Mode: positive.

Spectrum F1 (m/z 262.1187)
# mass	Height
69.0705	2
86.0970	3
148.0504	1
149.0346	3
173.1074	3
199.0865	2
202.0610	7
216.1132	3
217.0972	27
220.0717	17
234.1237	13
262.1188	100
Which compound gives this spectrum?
[M+H]+, C13H15N3O3, CC(C)C1(C)N=C(c2ncccc2C(=O)O)NC1=O, Imazapyr [level 2] A positional isomer or stereoisomer could give the same spectrum. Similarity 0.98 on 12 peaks. Eluted at 343 s.
Peak assignments: 262.1188 = precursor; 234.1237 = C12H16N3O2+ (CO lost); 220.0717 = C10H10N3O3+ (C3H6 lost); 217.0972 = C12H13N2O2+ (CH3NO lost); 216.1132 = C12H14N3O+ (CH2O2 lost); 202.0610 = C10H8N3O2+ (C3H8O lost); 199.0865 = C12H11N2O+ (CH5NO2 lost); 173.1074 = C11H13N2+ (C2H3NO3 lost); 149.0346 = C7H5N2O2+; 148.0504 = C7H6N3O+; 86.0970 = C5H12N+; 69.0705 = C5H9+

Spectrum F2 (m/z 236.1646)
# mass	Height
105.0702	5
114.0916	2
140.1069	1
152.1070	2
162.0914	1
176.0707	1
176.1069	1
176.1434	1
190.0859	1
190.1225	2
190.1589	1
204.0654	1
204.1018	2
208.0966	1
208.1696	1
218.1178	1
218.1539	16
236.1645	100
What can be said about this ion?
Composition C14H22NO2+; not identified further. (p = 1.00). Eluted at 341 s.
Peak assignments: 236.1645 = precursor; 218.1539 = C14H20NO+ (H2O lost); 208.1696 = C13H22NO+ (CO lost); 190.1589 = C13H20N+ (CH2O2 lost); 190.1225 = C12H16NO+ (C2H6O lost); 176.1434 = C12H18N+ (C2H4O2 lost); 176.1069 = C11H14NO+ (C3H8O lost); 162.0914 = C10H12NO+ (C4H10O lost); 152.1070 = C9H14NO+ (C5H8O lost); 140.1069 = C8H14NO+ (C6H8O lost); 114.0916 = C6H12NO+; 105.0702 = C8H9+

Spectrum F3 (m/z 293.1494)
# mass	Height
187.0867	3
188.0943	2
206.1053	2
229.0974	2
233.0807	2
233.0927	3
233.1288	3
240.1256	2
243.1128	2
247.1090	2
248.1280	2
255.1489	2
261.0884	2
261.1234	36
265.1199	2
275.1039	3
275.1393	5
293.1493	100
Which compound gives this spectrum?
Composition C15H21N2O4+; not identified further. (p = 0.97). Eluted at 336 s.
Peak assignments: 293.1493 = precursor; 275.1393 = C15H19N2O3+ (H2O lost); 265.1199 = C13H17N2O4+ (C2H4 lost); 261.1234 = C14H17N2O3+ (CH4O lost); 248.1280 = C14H18NO3+ (CH3NO lost); 247.1090 = C13H15N2O3+ (C2H6O lost); 243.1128 = C14H15N2O2+ (CH6O2 lost); 233.1288 = C13H17N2O2+ (C2H4O2 lost); 233.0927 = C12H13N2O3+ (C3H8O lost); 233.0807 = C13H13O4+ (C2H8N2 lost); 229.0974 = C13H13N2O2+ (C2H8O2 lost); 187.0867 = C11H11N2O+

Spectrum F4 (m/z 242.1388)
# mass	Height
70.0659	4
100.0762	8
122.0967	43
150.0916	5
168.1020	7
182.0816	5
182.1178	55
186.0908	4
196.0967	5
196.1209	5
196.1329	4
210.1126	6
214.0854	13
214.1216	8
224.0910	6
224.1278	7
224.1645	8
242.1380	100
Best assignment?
Ion C12H20NO4+, likely [M+H]+ of C12H19NO4; structure open. (p = 0.93). Eluted at 325 s.
Peak assignments: 242.1380 = precursor; 224.1278 = C12H18NO3+ (H2O lost); 210.1126 = C11H16NO3+ (CH4O lost); 196.1329 = C11H18NO2+ (CH2O2 lost); 196.0967 = C10H14NO3+ (C2H6O lost); 182.1178 = C10H16NO2+ (C2H4O2 lost); 182.0816 = C9H12NO3+ (C3H8O lost); 168.1020 = C9H14NO2+ (C3H6O2 lost); 150.0916 = C9H12NO+ (C3H8O3 lost); 122.0967 = C8H12N+; 100.0762 = C5H10NO+; 70.0659 = C4H8N+

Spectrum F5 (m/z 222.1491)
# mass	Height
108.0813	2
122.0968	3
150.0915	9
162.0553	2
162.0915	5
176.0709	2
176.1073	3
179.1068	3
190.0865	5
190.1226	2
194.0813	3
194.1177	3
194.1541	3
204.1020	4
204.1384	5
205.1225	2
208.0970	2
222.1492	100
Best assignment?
Composition C13H20NO2+; not identified further. (p = 0.99). Eluted at 323 s.
Peak assignments: 222.1492 = precursor; 205.1225 = C13H17O2+ (NH3 lost); 204.1384 = C13H18NO+ (H2O lost); 194.1541 = C12H20NO+ (CO lost); 194.1177 = C11H16NO2+ (C2H4 lost); 190.1226 = C12H16NO+ (CH4O lost); 179.1068 = C11H15O2+ (C2H5N lost); 176.1073 = C11H14NO+ (C2H6O lost); 162.0915 = C10H12NO+ (C3H8O lost); 150.0915 = C9H12NO+ (C4H8O lost); 122.0968 = C8H12N+; 108.0813 = C7H10N+

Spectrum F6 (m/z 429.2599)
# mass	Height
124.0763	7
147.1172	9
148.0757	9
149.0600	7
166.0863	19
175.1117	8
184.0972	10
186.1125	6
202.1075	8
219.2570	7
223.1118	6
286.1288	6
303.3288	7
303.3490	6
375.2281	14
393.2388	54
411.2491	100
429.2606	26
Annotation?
Ion C21H37N2O7+, likely [M+H]+ of C21H36N2O7; structure open. (p = 0.91). Eluted at 356 s.
Peak assignments: 429.2606 = precursor; 411.2491 = C21H35N2O6+ (H2O lost); 393.2388 = C21H33N2O5+ (2 H2O lost); 375.2281 = C21H31N2O4+ (3 H2O lost); 286.1288 = C13H20NO6+; 223.1118 = C16H15O+; 202.1075 = C9H16NO4+; 186.1125 = C9H16NO3+; 184.0972 = C9H14NO3+; 175.1117 = C12H15O+; 166.0863 = C9H12NO2+; 149.0600 = C9H9O2+; 148.0757 = C9H10NO+; 147.1172 = C11H15+; 124.0763 = C7H10NO+

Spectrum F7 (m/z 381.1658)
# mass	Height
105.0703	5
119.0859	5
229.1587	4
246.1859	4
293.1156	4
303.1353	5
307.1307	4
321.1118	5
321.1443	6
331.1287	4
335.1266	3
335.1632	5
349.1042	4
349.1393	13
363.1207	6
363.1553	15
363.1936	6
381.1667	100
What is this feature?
Composition C18H25N2O7+; not identified further. This ion alone may not settle the call. (p = 0.95). Eluted at 337 s.
Peak assignments: 381.1667 = precursor; 363.1553 = C18H23N2O6+ (H2O lost); 349.1393 = C17H21N2O6+ (CH4O lost); 331.1287 = C17H19N2O5+ (CH6O2 lost); 321.1443 = C16H21N2O5+ (C2H4O2 lost); 303.1353 = C16H19N2O4+ (C2H6O3 lost); 246.1859 = C16H24NO+; 229.1587 = C16H21O+; 119.0859 = C9H11+; 105.0703 = C8H9+

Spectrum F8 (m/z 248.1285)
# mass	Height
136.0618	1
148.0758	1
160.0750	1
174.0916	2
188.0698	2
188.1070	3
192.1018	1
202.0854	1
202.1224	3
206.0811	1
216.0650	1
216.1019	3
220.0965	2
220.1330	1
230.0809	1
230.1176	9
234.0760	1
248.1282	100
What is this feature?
Composition C14H18NO3+; not identified further. (p = 0.99). Eluted at 335 s.
Peak assignments: 248.1282 = precursor; 230.1176 = C14H16NO2+ (H2O lost); 220.1330 = C13H18NO2+ (CO lost); 220.0965 = C12H14NO3+ (C2H4 lost); 216.1019 = C13H14NO2+ (CH4O lost); 206.0811 = C11H12NO3+ (C3H6 lost); 202.1224 = C13H16NO+ (CH2O2 lost); 192.1018 = C11H14NO2+ (C3H4O lost); 188.1070 = C12H14NO+ (C2H4O2 lost); 174.0916 = C11H12NO+ (C3H6O2 lost); 148.0758 = C9H10NO+

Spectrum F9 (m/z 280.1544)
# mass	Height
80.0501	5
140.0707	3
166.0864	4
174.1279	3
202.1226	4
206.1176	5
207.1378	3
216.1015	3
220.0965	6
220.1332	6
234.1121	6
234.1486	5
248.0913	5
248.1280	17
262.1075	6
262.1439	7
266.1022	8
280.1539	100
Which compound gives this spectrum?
Composition C15H22NO4+; not identified further. (p = 1.00). Eluted at 359 s.
Peak assignments: 280.1539 = precursor; 262.1439 = C15H20NO3+ (H2O lost); 248.1280 = C14H18NO3+ (CH4O lost); 234.1486 = C14H20NO2+ (CH2O2 lost); 234.1121 = C13H16NO3+ (C2H6O lost); 220.1332 = C13H18NO2+ (C2H4O2 lost); 220.0965 = C12H14NO3+ (C3H8O lost); 216.1015 = C13H14NO2+ (C2H8O2 lost); 207.1378 = C13H19O2+ (C2H3NO2 lost); 206.1176 = C12H16NO2+ (C3H6O2 lost); 202.1226 = C13H16NO+ (C2H6O3 lost); 174.1279 = C12H16N+; 166.0864 = C9H12NO2+; 140.0707 = C7H10NO2+; 80.0501 = C5H6N+

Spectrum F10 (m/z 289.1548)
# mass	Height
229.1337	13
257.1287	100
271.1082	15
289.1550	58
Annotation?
Composition C16H21N2O3+; not identified further. (p = 1.00). Eluted at 329 s.
Peak assignments: 289.1550 = precursor; 257.1287 = C15H17N2O2+ (CH4O lost); 229.1337 = C14H17N2O+ (C2H4O2 lost)

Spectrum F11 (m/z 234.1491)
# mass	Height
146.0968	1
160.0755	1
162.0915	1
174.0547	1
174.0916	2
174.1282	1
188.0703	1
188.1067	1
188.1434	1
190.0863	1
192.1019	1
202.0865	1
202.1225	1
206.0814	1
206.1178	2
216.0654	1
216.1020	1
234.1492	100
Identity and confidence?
Composition C14H20NO2+; not identified further. (p = 0.95). Eluted at 318 s.
Peak assignments: 234.1492 = precursor; 206.1178 = C12H16NO2+ (C2H4 lost); 202.1225 = C13H16NO+ (CH4O lost); 192.1019 = C11H14NO2+ (C3H6 lost); 190.0863 = C11H12NO2+ (C3H8 lost); 188.1434 = C13H18N+ (CH2O2 lost); 188.1067 = C12H14NO+ (C2H6O lost); 174.1282 = C12H16N+ (C2H4O2 lost); 174.0916 = C11H12NO+ (C3H8O lost); 162.0915 = C10H12NO+ (C4H8O lost); 160.0755 = C10H10NO+ (C4H10O lost); 146.0968 = C10H12N+ (C4H8O2 lost)

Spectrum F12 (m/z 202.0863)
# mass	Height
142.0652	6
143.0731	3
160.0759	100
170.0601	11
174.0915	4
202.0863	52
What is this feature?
Composition C12H12NO2+; not identified further. (p = 1.00). Eluted at 348 s.
Peak assignments: 202.0863 = precursor; 170.0601 = C11H8NO+ (CH4O lost); 160.0759 = C10H10NO+ (C2H2O lost); 142.0652 = C10H8N+ (C2H4O2 lost)

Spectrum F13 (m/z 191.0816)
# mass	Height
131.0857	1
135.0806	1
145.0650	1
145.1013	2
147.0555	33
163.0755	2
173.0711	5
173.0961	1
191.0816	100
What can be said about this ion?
Composition C10H11N2O2+; not identified further. (p = 1.00). Eluted at 322 s.
Peak assignments: 191.0816 = precursor; 173.0711 = C10H9N2O+ (H2O lost); 147.0555 = C8H7N2O+ (C2H4O lost)

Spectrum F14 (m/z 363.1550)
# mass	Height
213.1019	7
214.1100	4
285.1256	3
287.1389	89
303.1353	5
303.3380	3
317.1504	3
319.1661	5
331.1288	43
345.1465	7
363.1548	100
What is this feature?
Ion C18H23N2O6+, likely [M+H]+ of C18H22N2O6; structure open. (p = 0.89). Eluted at 342 s.
Peak assignments: 363.1548 = precursor; 331.1288 = C17H19N2O5+ (CH4O lost); 319.1661 = C17H23N2O4+ (CO2 lost); 303.1353 = C16H19N2O4+ (C2H4O2 lost); 287.1389 = C16H19N2O3+ (C2H4O3 lost); 213.1019 = C13H13N2O+

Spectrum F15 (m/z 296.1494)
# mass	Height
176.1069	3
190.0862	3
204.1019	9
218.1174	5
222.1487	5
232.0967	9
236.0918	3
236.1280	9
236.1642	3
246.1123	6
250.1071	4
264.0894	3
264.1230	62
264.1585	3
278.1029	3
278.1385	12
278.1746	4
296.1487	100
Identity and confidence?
Ion C15H22NO5+, likely [M+H]+ of C15H21NO5; structure open. (p = 0.90). Eluted at 340 s.
Peak assignments: 296.1487 = precursor; 278.1385 = C15H20NO4+ (H2O lost); 264.1230 = C14H18NO4+ (CH4O lost); 250.1071 = C13H16NO4+ (C2H6O lost); 246.1123 = C14H16NO3+ (CH6O2 lost); 236.1280 = C13H18NO3+ (C2H4O2 lost); 236.0918 = C12H14NO4+ (C3H8O lost); 232.0967 = C13H14NO3+ (C2H8O2 lost); 222.1487 = C13H20NO2+ (C2H2O3 lost); 218.1174 = C13H16NO2+ (C2H6O3 lost); 204.1019 = C12H14NO2+ (C3H8O3 lost); 190.0862 = C11H12NO2+; 176.1069 = C11H14NO+

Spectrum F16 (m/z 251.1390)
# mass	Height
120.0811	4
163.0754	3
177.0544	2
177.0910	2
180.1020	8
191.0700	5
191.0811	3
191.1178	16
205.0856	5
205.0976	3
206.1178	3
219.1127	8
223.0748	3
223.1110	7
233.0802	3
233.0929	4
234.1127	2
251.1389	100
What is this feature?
Composition C13H19N2O3+; not identified further. (p = 0.99). Eluted at 344 s.
Peak assignments: 251.1389 = precursor; 234.1127 = C13H16NO3+ (NH3 lost); 219.1127 = C12H15N2O2+ (CH4O lost); 206.1178 = C12H16NO2+ (CH3NO lost); 205.0976 = C11H13N2O2+ (C2H6O lost); 205.0856 = C12H13O3+ (CH6N2 lost); 191.1178 = C11H15N2O+ (C2H4O2 lost); 191.0811 = C10H11N2O2+ (C3H8O lost); 191.0700 = C11H11O3+ (C2H8N2 lost); 180.1020 = C10H14NO2+ (C3H5NO lost); 177.0910 = C11H13O2+ (C2H6N2O lost); 177.0544 = C10H9O3+ (C3H10N2 lost); 163.0754 = C10H11O2+ (C3H8N2O lost); 120.0811 = C8H10N+

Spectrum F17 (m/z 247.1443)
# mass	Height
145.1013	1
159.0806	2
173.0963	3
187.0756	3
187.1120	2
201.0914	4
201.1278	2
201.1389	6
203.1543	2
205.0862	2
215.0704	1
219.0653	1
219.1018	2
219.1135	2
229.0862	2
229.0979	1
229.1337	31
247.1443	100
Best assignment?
Composition C14H19N2O2+; not identified further. (p = 0.99). Eluted at 323 s.
Peak assignments: 247.1443 = precursor; 229.1337 = C14H17N2O+ (H2O lost); 219.1135 = C12H15N2O2+ (C2H4 lost); 203.1543 = C13H19N2+ (CO2 lost); 201.1389 = C13H17N2+ (CH2O2 lost); 201.0914 = C13H13O2+ (CH6N2 lost); 187.1120 = C13H15O+ (CH4N2O lost); 187.0756 = C12H11O2+ (C2H8N2 lost); 173.0963 = C12H13O+ (C2H6N2O lost); 159.0806 = C11H11O+ (C3H8N2O lost)

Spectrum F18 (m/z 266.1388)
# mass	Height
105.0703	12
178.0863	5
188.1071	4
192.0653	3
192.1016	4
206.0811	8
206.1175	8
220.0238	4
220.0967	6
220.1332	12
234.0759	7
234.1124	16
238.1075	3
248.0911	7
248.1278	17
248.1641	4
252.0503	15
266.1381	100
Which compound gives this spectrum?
Composition C14H20NO4+; not identified further. (p = 1.00). Eluted at 335 s.
Peak assignments: 266.1381 = precursor; 248.1278 = C14H18NO3+ (H2O lost); 238.1075 = C12H16NO4+ (C2H4 lost); 234.1124 = C13H16NO3+ (CH4O lost); 220.1332 = C13H18NO2+ (CH2O2 lost); 220.0967 = C12H14NO3+ (C2H6O lost); 206.1175 = C12H16NO2+ (C2H4O2 lost); 206.0811 = C11H12NO3+ (C3H8O lost); 192.1016 = C11H14NO2+ (C3H6O2 lost); 192.0653 = C10H10NO3+ (C4H10O lost); 188.1071 = C12H14NO+ (C2H6O3 lost); 178.0863 = C10H12NO2+ (C4H8O2 lost); 105.0703 = C8H9+

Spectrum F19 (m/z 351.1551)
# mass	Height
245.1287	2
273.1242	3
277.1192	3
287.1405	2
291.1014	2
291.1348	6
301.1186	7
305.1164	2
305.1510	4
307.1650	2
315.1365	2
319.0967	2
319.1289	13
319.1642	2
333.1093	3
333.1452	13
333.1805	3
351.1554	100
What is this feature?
Tentative composition C17H23N2O6+. (p = 0.75). Eluted at 336 s.
Peak assignments: 351.1554 = precursor; 333.1452 = C17H21N2O5+ (H2O lost); 319.1289 = C16H19N2O5+ (CH4O lost); 307.1650 = C16H23N2O4+ (CO2 lost); 305.1510 = C16H21N2O4+ (CH2O2 lost); 301.1186 = C16H17N2O4+ (CH6O2 lost); 291.1348 = C15H19N2O4+ (C2H4O2 lost); 287.1405 = C16H19N2O3+ (CH2O2 + H2O lost); 277.1192 = C14H17N2O4+ (C3H6O2 lost); 273.1242 = C15H17N2O3+ (C2H6O3 lost); 245.1287 = C14H17N2O2+

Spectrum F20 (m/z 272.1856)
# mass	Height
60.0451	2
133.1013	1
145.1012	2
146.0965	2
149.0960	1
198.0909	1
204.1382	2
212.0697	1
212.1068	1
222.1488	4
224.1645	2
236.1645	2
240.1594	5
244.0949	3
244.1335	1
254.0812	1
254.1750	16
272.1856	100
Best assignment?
Composition C14H26NO4+; not identified further. (p = 0.99). Eluted at 336 s.
Peak assignments: 272.1856 = precursor; 254.1750 = C14H24NO3+ (H2O lost); 240.1594 = C13H22NO3+ (CH4O lost); 236.1645 = C14H22NO2+ (2 H2O lost); 224.1645 = C13H22NO2+ (CH4O2 lost); 222.1488 = C13H20NO2+ (CH6O2 lost); 204.1382 = C13H18NO+ (CH8O3 lost); 149.0960 = C10H13O+; 146.0965 = C10H12N+; 145.1012 = C11H13+; 133.1013 = C10H13+; 60.0451 = C2H6NO+

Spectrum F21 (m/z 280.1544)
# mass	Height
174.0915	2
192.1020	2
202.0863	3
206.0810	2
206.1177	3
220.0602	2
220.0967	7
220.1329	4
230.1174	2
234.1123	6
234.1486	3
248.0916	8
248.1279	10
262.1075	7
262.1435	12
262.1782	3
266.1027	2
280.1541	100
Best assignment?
Composition C15H22NO4+; not identified further. (p = 1.00). Eluted at 336 s.
Peak assignments: 280.1541 = precursor; 262.1435 = C15H20NO3+ (H2O lost); 248.1279 = C14H18NO3+ (CH4O lost); 234.1486 = C14H20NO2+ (CH2O2 lost); 234.1123 = C13H16NO3+ (C2H6O lost); 230.1174 = C14H16NO2+ (CH6O2 lost); 220.1329 = C13H18NO2+ (C2H4O2 lost); 220.0967 = C12H14NO3+ (C3H8O lost); 206.1177 = C12H16NO2+ (C3H6O2 lost); 206.0810 = C11H12NO3+ (C4H10O lost); 202.0863 = C12H12NO2+ (C3H10O2 lost); 192.1020 = C11H14NO2+ (C4H8O2 lost); 174.0915 = C11H12NO+

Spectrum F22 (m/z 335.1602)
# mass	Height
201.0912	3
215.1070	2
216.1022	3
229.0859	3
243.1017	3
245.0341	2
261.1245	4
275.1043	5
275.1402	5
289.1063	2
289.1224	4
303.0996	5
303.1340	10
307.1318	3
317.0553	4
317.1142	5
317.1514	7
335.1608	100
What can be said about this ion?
Composition C17H23N2O5+; not identified further. (p = 0.97). Eluted at 355 s.
Peak assignments: 335.1608 = precursor; 303.1340 = C16H19N2O4+ (CH4O lost); 275.1402 = C15H19N2O3+ (C2H4O2 lost); 275.1043 = C14H15N2O4+ (C3H8O lost); 261.1245 = C14H17N2O3+ (C3H6O2 lost); 243.1017 = C15H15O3+ (C2H8N2O2 lost); 229.0859 = C14H13O3+; 216.1022 = C13H14NO2+; 215.1070 = C14H15O2+; 201.0912 = C13H13O2+

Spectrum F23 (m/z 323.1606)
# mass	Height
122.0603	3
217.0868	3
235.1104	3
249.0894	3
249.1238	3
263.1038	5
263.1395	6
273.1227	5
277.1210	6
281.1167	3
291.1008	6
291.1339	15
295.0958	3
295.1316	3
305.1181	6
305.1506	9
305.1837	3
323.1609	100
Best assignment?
Composition C16H23N2O5+; not identified further. (p = 0.99). Eluted at 352 s.
Peak assignments: 323.1609 = precursor; 305.1506 = C16H21N2O4+ (H2O lost); 291.1339 = C15H19N2O4+ (CH4O lost); 263.1395 = C14H19N2O3+ (C2H4O2 lost); 263.1038 = C13H15N2O4+ (C3H8O lost); 249.1238 = C13H17N2O3+ (C3H6O2 lost); 217.0868 = C13H13O3+; 122.0603 = C7H8NO+

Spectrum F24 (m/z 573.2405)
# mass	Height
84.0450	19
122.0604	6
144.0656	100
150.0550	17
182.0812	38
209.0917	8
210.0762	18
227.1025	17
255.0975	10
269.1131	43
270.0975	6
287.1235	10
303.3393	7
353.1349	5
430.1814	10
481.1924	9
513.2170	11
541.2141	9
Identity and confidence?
Composition C24H37N4O12+; not identified further. Class: Carboxylic acids and derivatives. (p = 0.91). Eluted at 351 s.
Peak assignments: 541.2141 = C23H33N4O11+ (CH4O lost); 353.1349 = C16H21N2O7+; 287.1235 = C12H19N2O6+; 270.0975 = C12H16NO6+; 269.1131 = C12H17N2O5+; 255.0975 = C11H15N2O5+; 227.1025 = C10H15N2O4+; 210.0762 = C10H12NO4+; 209.0917 = C10H13N2O3+; 182.0812 = C9H12NO3+; 150.0550 = C8H8NO2+; 144.0656 = C6H10NO3+; 122.0604 = C7H8NO+; 84.0450 = C4H6NO+

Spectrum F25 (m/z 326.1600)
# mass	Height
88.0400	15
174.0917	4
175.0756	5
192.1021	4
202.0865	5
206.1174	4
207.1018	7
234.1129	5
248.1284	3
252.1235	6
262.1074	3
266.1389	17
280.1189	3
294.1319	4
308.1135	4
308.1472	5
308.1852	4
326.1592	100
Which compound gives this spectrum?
Ion C16H24NO6+, likely [M+H]+ of C16H23NO6; structure open. (p = 0.86). Eluted at 329 s.
Peak assignments: 326.1592 = precursor; 280.1189 = C14H18NO5+ (C2H6O lost); 266.1389 = C14H20NO4+ (C2H4O2 lost); 262.1074 = C14H16NO4+ (C2H8O2 lost); 252.1235 = C13H18NO4+ (C3H6O2 lost); 248.1284 = C14H18NO3+ (C2H6O3 lost); 234.1129 = C13H16NO3+ (C3H8O3 lost); 207.1018 = C12H15O3+; 206.1174 = C12H16NO2+; 192.1021 = C11H14NO2+; 175.0756 = C11H11O2+; 174.0917 = C11H12NO+; 88.0400 = C3H6NO2+

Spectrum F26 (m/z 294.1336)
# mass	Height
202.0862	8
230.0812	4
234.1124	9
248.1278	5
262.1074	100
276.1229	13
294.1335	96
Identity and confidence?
Composition C15H20NO5+; not identified further. (p = 1.00). Eluted at 343 s.
Peak assignments: 294.1335 = precursor; 276.1229 = C15H18NO4+ (H2O lost); 262.1074 = C14H16NO4+ (CH4O lost); 248.1278 = C14H18NO3+ (CH2O2 lost); 234.1124 = C13H16NO3+ (C2H4O2 lost); 230.0812 = C13H12NO3+ (C2H8O2 lost); 202.0862 = C12H12NO2+ (C3H8O3 lost)

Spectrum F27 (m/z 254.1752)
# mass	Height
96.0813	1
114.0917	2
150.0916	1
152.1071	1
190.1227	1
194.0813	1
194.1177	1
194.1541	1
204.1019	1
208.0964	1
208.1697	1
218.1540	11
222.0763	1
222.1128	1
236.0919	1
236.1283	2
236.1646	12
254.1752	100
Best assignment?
Ion C14H24NO3+, likely [M+H]+ of C14H23NO3; structure open. (p = 0.84). Eluted at 325 s.
Peak assignments: 254.1752 = precursor; 236.1646 = C14H22NO2+ (H2O lost); 218.1540 = C14H20NO+ (2 H2O lost); 208.1697 = C13H22NO+ (CH2O2 lost); 194.1541 = C12H20NO+ (C2H4O2 lost); 194.1177 = C11H16NO2+ (C3H8O lost); 190.1227 = C12H16NO+ (C2H8O2 lost); 152.1071 = C9H14NO+; 150.0916 = C9H12NO+; 114.0917 = C6H12NO+; 96.0813 = C6H10N+

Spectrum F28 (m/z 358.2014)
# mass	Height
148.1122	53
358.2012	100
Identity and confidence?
Composition C21H28NO4+; not identified further. (p = 0.99). Eluted at 358 s.
Peak assignments: 358.2012 = precursor; 148.1122 = C10H14N+

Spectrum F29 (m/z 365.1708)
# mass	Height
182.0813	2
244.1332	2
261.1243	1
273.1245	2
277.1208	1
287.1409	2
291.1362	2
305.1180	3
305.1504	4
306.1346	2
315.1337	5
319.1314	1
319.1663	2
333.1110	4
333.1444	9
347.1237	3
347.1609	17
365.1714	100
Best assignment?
Composition C18H25N2O6+; not identified further. (p = 0.97). Eluted at 354 s.
Peak assignments: 365.1714 = precursor; 347.1609 = C18H23N2O5+ (H2O lost); 333.1444 = C17H21N2O5+ (CH4O lost); 319.1663 = C17H23N2O4+ (CH2O2 lost); 306.1346 = C16H20NO5+ (C2H5NO lost); 305.1504 = C16H21N2O4+ (C2H4O2 lost); 273.1245 = C15H17N2O3+ (C3H8O3 lost); 261.1243 = C14H17N2O3+; 244.1332 = C15H18NO2+; 182.0813 = C9H12NO3+

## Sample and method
Listed for the study as a whole: Synechococcus, environmental samples
Acquired on: Orbitrap QExactive HF
Preparation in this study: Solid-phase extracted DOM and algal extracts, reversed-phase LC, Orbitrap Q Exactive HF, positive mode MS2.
Material: mixture of algal extract and marine DOM
Dataset: DOM Interlab-LCMS 2021 - lab15
